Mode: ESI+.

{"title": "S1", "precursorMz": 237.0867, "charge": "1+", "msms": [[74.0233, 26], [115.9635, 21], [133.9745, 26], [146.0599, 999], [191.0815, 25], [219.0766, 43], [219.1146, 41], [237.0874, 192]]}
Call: The ion is C11H13N2O4+. Estimated probability 0.99. Observed at 64 s.
Structure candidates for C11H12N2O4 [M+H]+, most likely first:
3-(3-hydroxy-2-oxo-2,3-dihydro-1H-indol-3-yl)-alanine, NC(CC1(O)C(=O)Nc2ccccc21)C(=O)O, p=34%
O=C(O)C(Cc1c[nH]c2ccc(O)cc12)NO, p=6%
Formylkynurenine, NC(CC(=O)c1ccccc1NC=O)C(=O)O, p=4%
none of these, p=56%
Assigned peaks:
237.0874 C11H13N2O4+ precursor
219.0766 C11H11N2O3+ (loss of H2O)
146.0599 C9H8NO+ (loss of C2H5NO3)

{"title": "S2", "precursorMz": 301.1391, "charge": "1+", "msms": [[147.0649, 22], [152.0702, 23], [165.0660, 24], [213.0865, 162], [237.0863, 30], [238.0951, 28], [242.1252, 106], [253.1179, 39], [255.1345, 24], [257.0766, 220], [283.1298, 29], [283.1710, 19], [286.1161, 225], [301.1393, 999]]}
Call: C13H21N2O6+; most likely C13H20N2O6 as [M+H]+. No structure assigned. Class: Carboxylic acids and derivatives. Estimated probability 0.83. Observed at 64 s.
Assigned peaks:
301.1393 C13H21N2O6+ precursor
286.1161 C12H18N2O6+•
257.0766 C10H13N2O6+ (loss of C3H8)
253.1179 C12H17N2O4+ (loss of CH4O2)
242.1252 C11H18N2O4+•
238.0951 C11H14N2O4+•
237.0863 C11H13N2O4+ (loss of C2H8O2)
213.0865 C9H13N2O4+ (loss of C4H8O2)
165.0660 C8H9N2O2+ (loss of C5H12O4)
152.0702 C8H10NO2+ (loss of C5H11NO4)
147.0649 C6H11O4+ (loss of C7H10N2O2)

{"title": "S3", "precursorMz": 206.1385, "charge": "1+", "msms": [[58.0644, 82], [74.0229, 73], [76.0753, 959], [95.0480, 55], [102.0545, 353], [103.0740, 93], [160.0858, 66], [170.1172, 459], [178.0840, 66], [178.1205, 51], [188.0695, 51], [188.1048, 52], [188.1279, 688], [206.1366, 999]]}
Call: [M+H]+, C9H19NO4, CC(C)(CO)C(O)C(=O)NCCCO, Dexpanthenol [level 2] A positional isomer or stereoisomer could give the same spectrum. Class: Fatty Acyls. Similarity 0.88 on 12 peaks. Observed at 101 s.
Assigned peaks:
206.1366 C9H20NO4+ precursor
188.1279 C9H18NO3+ (loss of H2O)
170.1172 C9H16NO2+ (loss of 2 H2O)
102.0545 C4H8NO2+ (piece *C(=O)NCCCO)
95.0480 C6H7O+ (loss of C3H13NO3)
76.0753 C3H10NO+ (loss of C6H10O3)
74.0229 C2H4NO2+ (loss of C7H16O2)
58.0644 C3H8N+ (loss of C6H12O4)

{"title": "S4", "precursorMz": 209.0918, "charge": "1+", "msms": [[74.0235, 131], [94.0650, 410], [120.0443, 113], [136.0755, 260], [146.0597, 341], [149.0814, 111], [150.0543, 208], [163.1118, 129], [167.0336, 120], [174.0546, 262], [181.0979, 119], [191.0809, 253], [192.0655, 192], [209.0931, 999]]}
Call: C10H12N2O3, seen as [M+H]+; assigned to Kynurenine, Nc1ccccc1C(=O)CC(N)C(=O)O. Estimated probability 0.95. Observed at 79 s.
Structure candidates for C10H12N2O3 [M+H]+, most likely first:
Kynurenine, Nc1ccccc1C(=O)CC(N)C(=O)O, p=95%
none of these, p=5%
Assigned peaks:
209.0931 C10H13N2O3+ precursor
192.0655 C10H10NO3+ (loss of NH3)
191.0809 C10H11N2O2+ (loss of H2O)
174.0546 C10H8NO2+ (loss of H2O + NH3)
150.0543 C8H8NO2+ (loss of C2H5NO)
146.0597 C9H8NO+ (loss of CH5NO2)
136.0755 C8H10NO+ (piece *CC(=O)c1ccccc1N)
120.0443 C7H6NO+ (piece *C(=O)c1ccccc1N)
94.0650 C6H8N+ (piece *c1ccccc1N)
74.0235 C2H4NO2+ (loss of C8H9NO)

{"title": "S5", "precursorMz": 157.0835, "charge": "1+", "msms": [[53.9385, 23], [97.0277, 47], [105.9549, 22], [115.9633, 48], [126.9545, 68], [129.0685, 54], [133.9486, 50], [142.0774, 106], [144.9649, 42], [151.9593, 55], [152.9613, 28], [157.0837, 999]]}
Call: No confident match or formula. Observed at 93 s.

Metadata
Source given for the study: environmental samples
Acquired on: Q Exactive
Preparation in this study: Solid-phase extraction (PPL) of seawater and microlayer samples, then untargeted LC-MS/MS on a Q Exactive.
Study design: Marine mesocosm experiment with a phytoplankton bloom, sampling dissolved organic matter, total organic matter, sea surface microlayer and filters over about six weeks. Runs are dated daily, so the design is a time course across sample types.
Extract: solid-phase extraction (PPL)
Setting: seaspray mesocosm
Material: sea surface microlayer
Data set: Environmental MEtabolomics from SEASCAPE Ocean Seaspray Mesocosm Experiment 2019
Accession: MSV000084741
